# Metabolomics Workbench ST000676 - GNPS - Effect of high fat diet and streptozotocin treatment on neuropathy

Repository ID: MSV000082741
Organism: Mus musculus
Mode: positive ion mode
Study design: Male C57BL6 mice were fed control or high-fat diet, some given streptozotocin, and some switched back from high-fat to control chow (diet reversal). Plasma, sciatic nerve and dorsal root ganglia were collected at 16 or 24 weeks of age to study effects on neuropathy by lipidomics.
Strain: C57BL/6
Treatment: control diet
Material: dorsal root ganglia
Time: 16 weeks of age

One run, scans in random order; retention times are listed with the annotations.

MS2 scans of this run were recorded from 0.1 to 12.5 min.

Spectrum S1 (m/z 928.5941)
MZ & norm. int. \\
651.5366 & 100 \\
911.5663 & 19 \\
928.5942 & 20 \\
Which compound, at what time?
The ion is C49H87NO13P+. Likely class: Glycerophospholipids. Observed at 5.8 min.
Assigned peaks: 911.5663 = C49H84O13P+ (NH3 lost) | 928.5942 = precursor

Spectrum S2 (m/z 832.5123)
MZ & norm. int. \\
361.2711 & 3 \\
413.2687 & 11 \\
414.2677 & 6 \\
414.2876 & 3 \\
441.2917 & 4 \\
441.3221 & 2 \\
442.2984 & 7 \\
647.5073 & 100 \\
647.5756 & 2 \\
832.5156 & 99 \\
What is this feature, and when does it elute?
Lipid: PS 40:8 (C46H74NO10P, [M+H]+). Observed at 4.9 min.
Assigned peaks: 413.2687 = C26H37O4+ | 832.5156 = precursor

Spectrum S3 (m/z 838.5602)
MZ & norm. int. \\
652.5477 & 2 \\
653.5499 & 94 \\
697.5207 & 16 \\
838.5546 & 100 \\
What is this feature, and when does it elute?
[M+H]+ of PS 40:5, C46H80NO10P (rule-based lipid annotation). Observed at 6.1 min.

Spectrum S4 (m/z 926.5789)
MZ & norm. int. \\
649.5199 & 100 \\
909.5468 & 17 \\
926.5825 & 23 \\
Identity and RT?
Likely formula C49H81O13P ([M+NH4]+, ion C49H85NO13P+). Likely class: Glycerophospholipids. Observed at 5.3 min.
Assigned peaks: 909.5468 = C49H82O13P+ (NH3 lost) | 926.5825 = precursor

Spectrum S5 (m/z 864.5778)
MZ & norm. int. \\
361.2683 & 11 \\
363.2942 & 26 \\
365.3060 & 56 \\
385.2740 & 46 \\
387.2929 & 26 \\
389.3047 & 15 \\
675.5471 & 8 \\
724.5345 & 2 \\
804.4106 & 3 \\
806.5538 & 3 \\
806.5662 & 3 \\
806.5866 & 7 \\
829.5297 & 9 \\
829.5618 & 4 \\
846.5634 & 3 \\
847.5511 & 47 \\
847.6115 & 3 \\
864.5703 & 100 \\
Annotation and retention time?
The ion is C48H83NO10P+. Likely class: Glycerophospholipids. Observed at 5.3 min.
Assigned peaks: 365.3060 = C23H41O3+ | 385.2740 = C25H37O3+ | 387.2929 = C28H37N+• | 389.3047 = C25H41O3+ | 675.5471 = C42H76O4P+ (C6H7NO6 lost) | 806.5662 = C46H81NO8P+ (C2H2O2 lost) | 846.5634 = C48H81NO9P+ (H2O lost) | 847.5511 = C48H80O10P+ (NH3 lost) | 864.5703 = precursor

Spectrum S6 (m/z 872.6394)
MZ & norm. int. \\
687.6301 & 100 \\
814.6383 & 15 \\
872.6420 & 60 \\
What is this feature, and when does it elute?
The ion is C48H91NO10P+. Likely class: Glycerophospholipids. Observed at 7.5 min.
Assigned peaks: 687.6301 = C45H83O4+ (C3H8NO6P lost) | 872.6420 = precursor

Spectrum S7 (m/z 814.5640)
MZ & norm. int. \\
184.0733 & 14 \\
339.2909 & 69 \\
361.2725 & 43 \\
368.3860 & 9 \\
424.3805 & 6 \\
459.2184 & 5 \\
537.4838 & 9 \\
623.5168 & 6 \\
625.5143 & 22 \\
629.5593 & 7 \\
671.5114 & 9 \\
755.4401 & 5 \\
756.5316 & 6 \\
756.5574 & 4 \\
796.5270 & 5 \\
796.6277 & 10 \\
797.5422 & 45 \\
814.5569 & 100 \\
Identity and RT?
The ion is C44H81NO10P+. Likely class: Glycerophospholipids. Observed at 5.3 min.
Assigned peaks: 184.0733 = C5H15NO4P+ | 361.2725 = C23H37O3+ | 368.3860 = C24H50NO+ | 424.3805 = C26H50NO3+ | 537.4838 = C34H65O4+ | 623.5168 = C38H72O4P+ (C6H9NO6 lost) | 629.5593 = C38H78O4P+ (C6H3NO6 lost) | 814.5569 = precursor

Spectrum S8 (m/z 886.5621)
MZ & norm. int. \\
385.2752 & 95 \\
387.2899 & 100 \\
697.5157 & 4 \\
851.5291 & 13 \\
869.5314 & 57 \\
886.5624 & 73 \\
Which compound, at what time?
The ion is C50H81NO10P+. Likely class: Glycerophospholipids. Observed at 4.9 min.
Assigned peaks: 387.2899 = C25H39O3+ | 869.5314 = C50H78O10P+ (NH3 lost) | 886.5624 = precursor

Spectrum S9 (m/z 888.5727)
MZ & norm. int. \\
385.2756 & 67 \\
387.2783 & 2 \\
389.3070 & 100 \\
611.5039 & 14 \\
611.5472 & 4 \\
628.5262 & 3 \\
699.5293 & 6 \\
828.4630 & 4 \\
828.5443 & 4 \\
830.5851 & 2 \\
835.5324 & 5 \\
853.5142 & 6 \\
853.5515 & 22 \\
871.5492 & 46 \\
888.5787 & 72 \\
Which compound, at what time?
The ion is C50H83NO10P+. Likely class: Glycerophospholipids. Observed at 5.2 min.
Assigned peaks: 871.5492 = C50H80O10P+ (NH3 lost) | 888.5787 = precursor

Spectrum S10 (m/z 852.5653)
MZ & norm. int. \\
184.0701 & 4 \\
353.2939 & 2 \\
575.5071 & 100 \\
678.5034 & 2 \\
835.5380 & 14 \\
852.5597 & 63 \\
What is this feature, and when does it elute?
The ion is C43H83NO13P+. Observed at 5.3 min.
Assigned peaks: 575.5071 = C40H65NO+• | 852.5597 = precursor

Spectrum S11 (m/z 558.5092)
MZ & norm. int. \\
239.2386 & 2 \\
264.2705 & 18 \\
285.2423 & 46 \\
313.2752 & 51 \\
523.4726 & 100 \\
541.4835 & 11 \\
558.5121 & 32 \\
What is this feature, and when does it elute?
[M+NH4]+ of DG 14:0_16:0, C33H64O5 (rule-based lipid annotation). Observed at 7.4 min.
Assigned peaks: 285.2423 = C17H33O3+ | 313.2752 = C19H37O3+ | 523.4726 = C33H63O4+ (H2O + NH3 lost) | 541.4835 = C33H65O5+ (NH3 lost) | 558.5121 = precursor

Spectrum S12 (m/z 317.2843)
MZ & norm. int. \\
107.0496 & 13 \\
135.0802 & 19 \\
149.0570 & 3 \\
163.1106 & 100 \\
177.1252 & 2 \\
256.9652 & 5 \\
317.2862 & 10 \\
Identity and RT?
Tentative composition C22H37O+. Observed at 3.3 min.
Assigned peaks: 107.0496 = C7H7O+ | 135.0802 = C9H11O+ (C13H26 lost) | 163.1106 = C11H15O+ (C11H22 lost) | 317.2862 = precursor

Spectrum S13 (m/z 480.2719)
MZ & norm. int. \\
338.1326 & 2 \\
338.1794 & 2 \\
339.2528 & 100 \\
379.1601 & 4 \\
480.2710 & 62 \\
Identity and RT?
The ion is C22H43NO8P+. Likely class: Glycerophospholipids. Observed at 1.3 min.
Assigned peaks: 339.2528 = C20H35O4+ (C2H8NO4P lost) | 480.2710 = precursor

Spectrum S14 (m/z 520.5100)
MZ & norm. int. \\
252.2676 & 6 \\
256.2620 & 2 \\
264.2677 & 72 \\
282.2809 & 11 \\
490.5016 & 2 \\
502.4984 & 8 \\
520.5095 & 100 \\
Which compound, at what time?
The ion is C34H66NO2+. Likely class: Sphingolipids. Observed at 6.8 min.
Assigned peaks: 252.2676 = C17H34N+ | 264.2677 = C18H34N+ | 502.4984 = C34H64NO+ (H2O lost) | 520.5095 = precursor

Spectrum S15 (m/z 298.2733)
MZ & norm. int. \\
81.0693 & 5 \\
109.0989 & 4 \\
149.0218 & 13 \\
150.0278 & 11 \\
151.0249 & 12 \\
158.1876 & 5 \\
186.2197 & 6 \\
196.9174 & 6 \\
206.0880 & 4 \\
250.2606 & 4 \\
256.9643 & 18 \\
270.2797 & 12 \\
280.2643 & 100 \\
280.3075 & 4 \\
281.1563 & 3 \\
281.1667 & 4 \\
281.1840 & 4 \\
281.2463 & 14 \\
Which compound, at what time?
The ion is C18H36NO2+. Observed at 1.2 min.
Assigned peaks: 81.0693 = C6H9+ | 270.2797 = C17H36NO+ (CO lost) | 280.2643 = C18H34NO+ (H2O lost) | 281.2463 = C18H33O2+ (NH3 lost)

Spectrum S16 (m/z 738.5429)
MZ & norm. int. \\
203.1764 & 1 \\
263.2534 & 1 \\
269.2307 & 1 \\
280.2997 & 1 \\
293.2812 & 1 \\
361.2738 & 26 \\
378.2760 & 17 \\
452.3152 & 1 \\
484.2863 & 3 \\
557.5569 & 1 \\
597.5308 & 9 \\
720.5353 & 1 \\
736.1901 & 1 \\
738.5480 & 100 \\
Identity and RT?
Formula only (level 4): C42H76NO7P, [M+H]+. Observed at 6.9 min.
Assigned peaks: 280.2997 = C19H38N+ | 361.2738 = C23H37O3+ | 378.2760 = C19H41NO4P+ | 452.3152 = C22H47NO6P+ | 720.5353 = C42H75NO6P+ (H2O lost) | 738.5480 = precursor

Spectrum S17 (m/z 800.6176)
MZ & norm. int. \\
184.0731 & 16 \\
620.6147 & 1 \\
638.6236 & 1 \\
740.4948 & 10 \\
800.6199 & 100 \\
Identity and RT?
Likely formula C45H86NO8P ([M+H]+, ion C45H87NO8P+). Observed at 7.1 min.
Assigned peaks: 184.0731 = C5H15NO4P+ | 620.6147 = C44H78N+ (CH9O8P lost) | 638.6236 = C44H80NO+ (CH7O7P lost) | 800.6199 = precursor

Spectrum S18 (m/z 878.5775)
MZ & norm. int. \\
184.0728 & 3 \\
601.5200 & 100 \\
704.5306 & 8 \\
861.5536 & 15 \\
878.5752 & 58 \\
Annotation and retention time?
Likely formula C45H81O13P ([M+NH4]+, ion C45H85NO13P+). Likely class: Glycerophospholipids. Observed at 5.5 min.
Assigned peaks: 601.5200 = C39H69O4+ | 704.5306 = C38H74NO10+ (C7H11O3P lost) | 878.5752 = precursor

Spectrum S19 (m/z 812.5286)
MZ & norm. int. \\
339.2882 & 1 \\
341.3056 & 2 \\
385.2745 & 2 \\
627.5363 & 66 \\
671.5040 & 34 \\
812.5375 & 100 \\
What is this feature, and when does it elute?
Level 3: PE 42:10 | C47H74NO8P | [M+H]+. Observed at 5.9 min.
Assigned peaks: 671.5040 = C45H67O4+ (C2H8NO4P lost)
